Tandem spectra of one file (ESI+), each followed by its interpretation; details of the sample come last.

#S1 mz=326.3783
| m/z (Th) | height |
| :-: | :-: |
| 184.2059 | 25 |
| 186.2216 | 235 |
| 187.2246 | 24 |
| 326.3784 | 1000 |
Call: Didecyl-dimethylammonium, CCCCCCCCCC[N+](C)(C)CCCCCCCCCC or a close isomer (C22H48N, [M]+). Estimated probability 0.96. Retention time: 7.6 min.
Possible structures for C22H48N [M]+ (probability): Didecyl-dimethylammonium, CCCCCCCCCC[N+](C)(C)CCCCCCCCCC (96%) | something else (4%)
Peaks: m/z 184.2059 C12H26N+ | m/z 186.2216 C12H28N+ | m/z 326.3784 C22H48N+ precursor

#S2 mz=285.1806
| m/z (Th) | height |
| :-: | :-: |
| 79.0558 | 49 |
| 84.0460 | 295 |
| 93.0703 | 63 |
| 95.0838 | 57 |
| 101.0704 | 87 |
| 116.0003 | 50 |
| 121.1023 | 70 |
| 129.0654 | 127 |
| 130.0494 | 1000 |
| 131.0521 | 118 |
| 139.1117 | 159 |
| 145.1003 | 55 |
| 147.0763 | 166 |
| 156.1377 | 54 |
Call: Composition C14H25N2O4+; not identified further. Estimated probability 1.00. Retention time: 4.1 min.
Peaks: m/z 93.0703 C7H9+ | m/z 101.0704 C4H9N2O+ | m/z 121.1023 C9H13+ | m/z 129.0654 C5H9N2O2+ | m/z 130.0494 C5H8NO3+ | m/z 139.1117 C9H15O+ | m/z 145.1003 C11H13+ | m/z 147.0763 C5H11N2O3+ | m/z 156.1377 C9H18NO+

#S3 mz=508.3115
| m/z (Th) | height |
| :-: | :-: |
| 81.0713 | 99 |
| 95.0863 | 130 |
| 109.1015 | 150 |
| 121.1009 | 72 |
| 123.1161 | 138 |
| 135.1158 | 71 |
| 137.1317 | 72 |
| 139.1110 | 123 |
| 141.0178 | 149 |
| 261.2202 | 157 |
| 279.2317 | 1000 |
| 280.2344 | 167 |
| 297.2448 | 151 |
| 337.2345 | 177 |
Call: Likely formula C24H42O10 ([M+NH4]+, ion C24H46NO10+). Estimated probability 0.97. Retention time: 5.1 min.
Possible structures for C24H42O10 [M+NH4]+ (probability): 12-Hydroxy-13-O-glucuronoside-octadec-9Z-enoate, CCCCCC(O)C(CC=CCCCCCCCC(=O)O)OC1OC(C(=O)O)C(O)C(O)C1O (10%) | 9-Hydroxy-10-O-glucuronoside-12Z-octadecenoate, CCCCCC=CCC(OC1OC(C(=O)O)C(O)C(O)C1O)C(O)CCCCCCCC(=O)O (8%) | 12-O-Glucuronoside-13-hydroxyoctadec-9Z-enoate, CCCCCC(OC1OC(C(=O)O)C(O)C(O)C1O)C(O)CC=CCCCCCCCC(=O)O (8%) | 10-Hydroxy-octadec-12Z-enoate-9-glucuronide, CCCCCC=CCC(O)C(CCCCCCCC(=O)O)OC1OC(C(=O)O)C(O)C(O)C1O (7%) | something else (67%)
Peaks: m/z 95.0863 C7H11+ | m/z 109.1015 C8H13+ | m/z 121.1009 C9H13+ | m/z 123.1161 C9H15+ | m/z 137.1317 C10H17+ | m/z 139.1110 C9H15O+ | m/z 141.0178 C6H5O4+ | m/z 261.2202 C18H29O+ | m/z 279.2317 C18H31O2+ | m/z 297.2448 C21H31N+•

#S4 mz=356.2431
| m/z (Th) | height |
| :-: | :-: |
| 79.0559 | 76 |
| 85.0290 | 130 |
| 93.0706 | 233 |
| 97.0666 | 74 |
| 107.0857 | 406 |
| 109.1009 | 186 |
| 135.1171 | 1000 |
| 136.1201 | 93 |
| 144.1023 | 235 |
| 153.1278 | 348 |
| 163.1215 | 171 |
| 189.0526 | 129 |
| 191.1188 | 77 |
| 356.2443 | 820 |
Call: Composition C19H34NO5+; not identified further. Estimated probability 0.99. Retention time: 4.3 min.
Peaks: m/z 85.0290 C4H5O2+ | m/z 93.0706 C7H9+ | m/z 107.0857 C8H11+ | m/z 109.1009 C8H13+ | m/z 135.1171 C10H15+ | m/z 144.1023 C7H14NO2+ | m/z 153.1278 C10H17O+ | m/z 356.2443 C19H34NO5+ precursor

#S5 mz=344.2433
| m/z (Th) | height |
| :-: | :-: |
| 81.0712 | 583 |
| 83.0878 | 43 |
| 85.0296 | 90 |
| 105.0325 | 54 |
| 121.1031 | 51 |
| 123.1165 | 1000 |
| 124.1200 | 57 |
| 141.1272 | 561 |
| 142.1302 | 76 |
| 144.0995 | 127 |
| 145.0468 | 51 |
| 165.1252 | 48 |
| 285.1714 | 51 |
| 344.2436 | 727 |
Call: Composition C18H34NO5+; not identified further. Estimated probability 0.99. Retention time: 4.3 min.
Peaks: m/z 105.0325 C7H5O+ | m/z 123.1165 C9H15+ | m/z 141.1272 C9H17O+ | m/z 285.1714 C15H25O5+ (loss of C3H9N) | m/z 344.2436 C18H34NO5+ precursor

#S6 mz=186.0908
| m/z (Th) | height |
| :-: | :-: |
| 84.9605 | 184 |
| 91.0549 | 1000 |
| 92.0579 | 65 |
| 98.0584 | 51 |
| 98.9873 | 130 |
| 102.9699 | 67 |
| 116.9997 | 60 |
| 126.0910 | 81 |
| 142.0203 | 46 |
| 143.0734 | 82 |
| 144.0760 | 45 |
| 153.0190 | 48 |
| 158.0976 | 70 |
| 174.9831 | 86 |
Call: Composition C12H12NO+; not identified further. May be an in-source fragment. Estimated probability 0.93. Retention time: 3.5 min.
Peaks: m/z 91.0549 C7H7+ (loss of C5H5NO)

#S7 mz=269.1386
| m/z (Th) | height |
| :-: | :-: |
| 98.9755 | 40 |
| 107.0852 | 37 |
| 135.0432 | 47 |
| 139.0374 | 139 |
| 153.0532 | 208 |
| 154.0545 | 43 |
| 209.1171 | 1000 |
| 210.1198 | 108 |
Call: Composition C14H21O5+; not identified further. This ion alone may not settle the call. Estimated probability 0.97. Retention time: 4.7 min.
Peaks: m/z 135.0432 C8H7O2+ | m/z 209.1171 C12H17O3+ (loss of C2H4O2)

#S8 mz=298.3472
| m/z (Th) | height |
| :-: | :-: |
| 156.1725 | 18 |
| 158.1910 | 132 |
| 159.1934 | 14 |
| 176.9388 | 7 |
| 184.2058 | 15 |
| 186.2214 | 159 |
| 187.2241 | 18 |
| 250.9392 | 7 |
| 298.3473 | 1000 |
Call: Composition C20H44N+; not identified further. Estimated probability 1.00. Retention time: 6.9 min.
Peaks: m/z 158.1910 C10H24N+ | m/z 184.2058 C12H26N+ | m/z 186.2214 C12H28N+ | m/z 298.3473 C20H44N+ precursor

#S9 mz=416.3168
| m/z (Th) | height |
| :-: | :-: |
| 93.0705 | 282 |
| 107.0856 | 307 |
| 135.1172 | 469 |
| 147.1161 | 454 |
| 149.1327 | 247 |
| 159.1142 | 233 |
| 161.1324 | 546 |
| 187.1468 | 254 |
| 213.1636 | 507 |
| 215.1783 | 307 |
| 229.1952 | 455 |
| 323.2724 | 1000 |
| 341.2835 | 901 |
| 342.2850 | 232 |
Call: Composition C26H42NO3+; not identified further. Estimated probability 1.00. Retention time: 5.1 min.
Peaks: m/z 93.0705 C7H9+ | m/z 107.0856 C8H11+ | m/z 135.1172 C10H15+ | m/z 147.1161 C11H15+ | m/z 149.1327 C11H17+ | m/z 161.1324 C12H17+ | m/z 213.1636 C16H21+ | m/z 215.1783 C16H23+ | m/z 229.1952 C17H25+ | m/z 323.2724 C24H35+ (loss of C2H7NO3) | m/z 341.2835 C24H37O+ (loss of C2H5NO2)

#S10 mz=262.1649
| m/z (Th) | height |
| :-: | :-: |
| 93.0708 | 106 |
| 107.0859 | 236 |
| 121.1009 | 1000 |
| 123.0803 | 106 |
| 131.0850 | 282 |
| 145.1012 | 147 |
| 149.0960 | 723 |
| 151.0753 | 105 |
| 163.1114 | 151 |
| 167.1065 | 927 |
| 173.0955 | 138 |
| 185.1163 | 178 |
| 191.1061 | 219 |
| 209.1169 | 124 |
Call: Likely formula C12H20O5 ([M+NH4]+, ion C12H24NO5+). Estimated probability 0.95. Retention time: 3.7 min.
Peaks: m/z 93.0708 C7H9+ | m/z 107.0859 C8H11+ | m/z 121.1009 C9H13+ | m/z 123.0803 C8H11O+ | m/z 131.0850 C10H11+ | m/z 145.1012 C11H13+ | m/z 149.0960 C10H13O+ | m/z 151.0753 C9H11O2+ | m/z 163.1114 C11H15O+ (loss of CH9NO4) | m/z 167.1065 C10H15O2+ (loss of C2H9NO3) | m/z 173.0955 C12H13O+ (loss of H11NO4) | m/z 185.1163 C10H17O3+ (loss of C2H7NO2) | m/z 191.1061 C12H15O2+ (loss of H9NO3) | m/z 209.1169 C12H17O3+ (loss of 2 H2O + NH3)

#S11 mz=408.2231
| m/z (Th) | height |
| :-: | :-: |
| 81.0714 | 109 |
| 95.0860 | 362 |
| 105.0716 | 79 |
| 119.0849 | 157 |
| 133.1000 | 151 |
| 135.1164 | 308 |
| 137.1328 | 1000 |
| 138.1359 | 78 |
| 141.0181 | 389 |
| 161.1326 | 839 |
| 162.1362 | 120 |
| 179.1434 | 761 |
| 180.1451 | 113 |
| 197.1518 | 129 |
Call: Likely formula C18H30O9 ([M+NH4]+, ion C18H34NO9+). Estimated probability 0.95. Retention time: 4.2 min.
Peaks: m/z 95.0860 C7H11+ | m/z 119.0849 C9H11+ | m/z 135.1164 C10H15+ | m/z 137.1328 C10H17+ | m/z 141.0181 C6H5O4+ | m/z 161.1326 C12H17+ | m/z 179.1434 C12H19O+

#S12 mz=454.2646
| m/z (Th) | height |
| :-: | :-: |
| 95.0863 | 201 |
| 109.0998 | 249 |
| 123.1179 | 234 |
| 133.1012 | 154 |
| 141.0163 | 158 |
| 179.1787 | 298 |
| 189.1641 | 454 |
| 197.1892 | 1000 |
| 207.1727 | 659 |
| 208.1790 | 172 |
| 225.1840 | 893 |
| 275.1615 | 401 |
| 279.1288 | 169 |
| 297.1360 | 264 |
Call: Likely formula C20H36O10 ([M+NH4]+, ion C20H40NO10+). Estimated probability 0.96. Retention time: 4.5 min.
Peaks: m/z 95.0863 C7H11+ | m/z 123.1179 C9H15+ | m/z 133.1012 C10H13+ | m/z 179.1787 C13H23+ | m/z 189.1641 C14H21+ | m/z 197.1892 C13H25O+ | m/z 225.1840 C14H25O2+

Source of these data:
Source: Homo sapiens
Instrument: impact
Preparation in this study: C18 reversed-phase UHPLC on a Bruker Maxis Impact, positive polarity LC-MS/MS. Solvent blanks, standard mixes and swab blanks run alongside samples.
Material: Urine
Clinical group: type 1 diabetes
Method: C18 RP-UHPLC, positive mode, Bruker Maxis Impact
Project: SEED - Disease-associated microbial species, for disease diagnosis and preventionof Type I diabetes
